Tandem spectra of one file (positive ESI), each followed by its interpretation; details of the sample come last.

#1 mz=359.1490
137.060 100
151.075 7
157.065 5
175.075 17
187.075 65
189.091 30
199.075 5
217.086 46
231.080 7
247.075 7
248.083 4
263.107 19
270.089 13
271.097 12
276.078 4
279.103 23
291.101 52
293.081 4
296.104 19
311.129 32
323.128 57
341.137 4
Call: Fragments: 323.128 C20H19O4+, 187.075 C12H11O2+, 137.060 C8H9O2+. C20H22O6, [M+H]+: pinoresinol or an isomer (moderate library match). COc1cc(C2OCC3C(c4ccc(O)c(OC)c4)OCC23)ccc1O. Belongs to Lignans, neolignans and related compounds / Furanoid lignans. Eluted at 159 s.

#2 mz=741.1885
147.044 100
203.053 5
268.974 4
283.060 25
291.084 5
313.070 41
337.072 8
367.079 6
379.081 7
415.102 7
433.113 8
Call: Fragment formulas: 415.102 C13H23N2O11S+, 291.084 C19H15OS+, 203.053 C12H11OS+, 147.044 C9H7O2+. Formula C24H40N2O22S ([M+H]+), rings plus double bonds: 6. No structure assigned. Eluted at 162 s.

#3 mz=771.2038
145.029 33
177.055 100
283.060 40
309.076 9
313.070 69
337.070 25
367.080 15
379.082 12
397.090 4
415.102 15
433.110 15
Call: No annotation. Eluted at 166 s.

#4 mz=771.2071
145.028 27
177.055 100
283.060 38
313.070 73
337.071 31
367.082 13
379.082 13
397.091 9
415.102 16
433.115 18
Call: Unknown. Eluted at 166 s.

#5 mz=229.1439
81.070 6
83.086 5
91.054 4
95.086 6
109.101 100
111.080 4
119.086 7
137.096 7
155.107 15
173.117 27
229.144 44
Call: Ion formula C12H21O4+; adduct and structure open. (p = 1.00). Eluted at 167 s.

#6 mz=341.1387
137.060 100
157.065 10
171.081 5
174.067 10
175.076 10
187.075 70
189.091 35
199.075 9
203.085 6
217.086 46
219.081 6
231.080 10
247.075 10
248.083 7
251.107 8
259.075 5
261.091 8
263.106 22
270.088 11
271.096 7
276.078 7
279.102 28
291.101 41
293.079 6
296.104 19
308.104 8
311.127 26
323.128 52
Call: Main product ions: 323.128 C20H19O4+, 187.075 C12H11O2+, 137.060 C8H9O2+. Ion formula C20H21O5+; adduct and structure open. (p = 1.00). Eluted at 167 s.

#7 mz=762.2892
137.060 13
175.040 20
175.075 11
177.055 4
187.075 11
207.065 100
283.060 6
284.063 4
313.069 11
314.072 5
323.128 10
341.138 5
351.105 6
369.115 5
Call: No annotation. Eluted at 173 s.

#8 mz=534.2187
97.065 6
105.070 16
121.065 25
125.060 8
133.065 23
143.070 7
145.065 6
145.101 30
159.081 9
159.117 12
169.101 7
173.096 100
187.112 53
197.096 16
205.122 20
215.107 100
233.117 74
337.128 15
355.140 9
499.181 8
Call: Assigned ions: 233.117 C14H17O3+, 215.107 C14H15O2+, 187.112 C13H15O+, 173.096 C12H13O+. Likely formula C23H32O13 ([M+NH4]+, ion C23H36NO13+). (p = 1.00). Eluted at 177 s.

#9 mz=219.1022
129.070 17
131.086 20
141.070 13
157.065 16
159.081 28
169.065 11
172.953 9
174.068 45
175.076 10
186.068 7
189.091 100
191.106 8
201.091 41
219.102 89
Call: Ion formula C13H15O3+; adduct and structure open. (p = 1.00). Eluted at 178 s.

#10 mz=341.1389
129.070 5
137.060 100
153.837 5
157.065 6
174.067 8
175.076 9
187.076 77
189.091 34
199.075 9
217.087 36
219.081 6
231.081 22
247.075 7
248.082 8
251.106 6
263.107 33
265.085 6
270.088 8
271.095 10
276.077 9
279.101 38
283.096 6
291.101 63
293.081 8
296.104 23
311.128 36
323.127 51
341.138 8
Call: Peaks explained: 291.101 C19H15O3+, 187.076 C12H11O2+, 137.060 C8H9O2+. Ion formula C20H21O5+; adduct and structure open. (p = 1.00). Eluted at 178 s.

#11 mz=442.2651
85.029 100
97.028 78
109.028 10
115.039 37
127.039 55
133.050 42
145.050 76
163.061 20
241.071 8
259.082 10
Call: 2-octoxy-6-[[(2S,3R,4S,5R)-3,4,5-trihydroxyoxan-2-yl]oxymethyl]oxane-3,4,5-triol, C19H36O10, [M+NH4]+, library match (level 2). SMILES CCCCCCCCOC1OC(COC2OCC(O)C(O)C2O)C(O)C(O)C1O Isomers are not excluded. Eluted at 180 s.

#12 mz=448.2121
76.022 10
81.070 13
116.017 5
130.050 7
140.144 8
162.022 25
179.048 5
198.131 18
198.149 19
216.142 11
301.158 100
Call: Likely formula C19H33N3O7S ([M+H]+, ion C19H34N3O7S+). Class: Carboxylic acids and derivatives. (p = 0.94). Eluted at 181 s.
Ranked candidates for C19H33N3O7S [M+H]+: CCCCCCC(CC=O)SCC(NC(=O)CCC(N)C(=O)O)C(=O)NCC(=O)O (42%); CCCCCCCC(C=O)SCC(NC(=O)CCC(N)C(=O)O)C(=O)NCC(=O)O (in silico) (4%); something else (54%)

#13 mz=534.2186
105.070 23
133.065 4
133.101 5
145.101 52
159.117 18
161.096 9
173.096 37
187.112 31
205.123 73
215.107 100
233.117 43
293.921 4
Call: Likely formula C23H32O13 ([M+NH4]+, ion C23H36NO13+). (p = 0.95). Eluted at 183 s.

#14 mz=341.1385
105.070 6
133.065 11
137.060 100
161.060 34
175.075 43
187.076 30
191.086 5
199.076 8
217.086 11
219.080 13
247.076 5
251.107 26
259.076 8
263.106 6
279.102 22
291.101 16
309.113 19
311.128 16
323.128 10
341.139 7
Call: Ion formula C20H21O5+; adduct and structure open. (p = 1.00). Eluted at 184 s.

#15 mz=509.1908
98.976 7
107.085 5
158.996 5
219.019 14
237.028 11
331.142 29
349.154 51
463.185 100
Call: No annotation. Eluted at 184 s.

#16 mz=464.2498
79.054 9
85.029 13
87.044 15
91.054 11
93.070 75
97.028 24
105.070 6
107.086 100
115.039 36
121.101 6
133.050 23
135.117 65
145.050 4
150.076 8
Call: Level 3: C21H34O10 | [M+NH4]+ | CC1(C)C2CC=C(COC3OC(COC4OCC(O)(CO)C4O)C(O)C(O)C3O)C1C2 or isomer. Eluted at 188 s.

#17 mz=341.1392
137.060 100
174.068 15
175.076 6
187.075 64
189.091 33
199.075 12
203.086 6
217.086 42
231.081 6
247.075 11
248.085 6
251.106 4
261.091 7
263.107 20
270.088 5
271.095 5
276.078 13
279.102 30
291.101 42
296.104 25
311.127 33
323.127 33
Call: Peaks explained: 323.127 C20H19O4+, 291.101 C19H15O3+, 217.086 C13H13O3+, 189.091 C12H13O2+, 187.075 C12H11O2+, 137.060 C8H9O2+. Ion formula C20H21O5+; adduct and structure open. (p = 1.00). Eluted at 199 s.

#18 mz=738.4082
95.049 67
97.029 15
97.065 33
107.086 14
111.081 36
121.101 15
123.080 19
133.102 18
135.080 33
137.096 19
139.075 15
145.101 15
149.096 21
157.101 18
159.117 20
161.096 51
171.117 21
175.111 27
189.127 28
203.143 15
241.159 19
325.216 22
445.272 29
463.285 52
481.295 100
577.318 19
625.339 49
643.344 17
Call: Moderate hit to Cucurbitacin B 2-O-beta-D-glucoside, CC(=O)OC(C)(C)C=CC(=O)C(C)(O)C1C(O)CC2(C)C3CC=C4C(CC(OC5OC(CO)C(O)C(O)C5O)C(=O)C4(C)C)C3(C)C(=O)CC12C; C38H56O13 as [M+NH4]+. The formula is firmer than the structure. Eluted at 207 s.

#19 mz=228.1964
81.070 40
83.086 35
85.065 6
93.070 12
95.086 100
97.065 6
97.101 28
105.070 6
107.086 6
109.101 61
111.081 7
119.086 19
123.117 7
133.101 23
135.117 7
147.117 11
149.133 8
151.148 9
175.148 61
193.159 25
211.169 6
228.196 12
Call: Assigned ions: 109.101 C8H13+, 95.086 C7H11+. Ion formula C13H26NO2+; adduct and structure open. Class: Fatty Acyls. (p = 1.00). Eluted at 239 s.

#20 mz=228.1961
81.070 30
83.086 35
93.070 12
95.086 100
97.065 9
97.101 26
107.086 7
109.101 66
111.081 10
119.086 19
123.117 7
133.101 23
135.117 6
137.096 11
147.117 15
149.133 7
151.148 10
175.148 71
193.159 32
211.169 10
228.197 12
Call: Fragments: 175.148 C13H19+, 109.101 C8H13+, 95.086 C7H11+, 83.086 C6H11+. Ion formula C13H26NO2+; adduct and structure open. Class: Fatty Acyls. (p = 1.00). Eluted at 249 s.

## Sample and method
Organism: Cucumis melo
Instrument: q-exactive
Run details: time: 45 days plant; material: stem; treatment: untreated seeds (control)
Project: Bacterized plants 2 - control and 3610
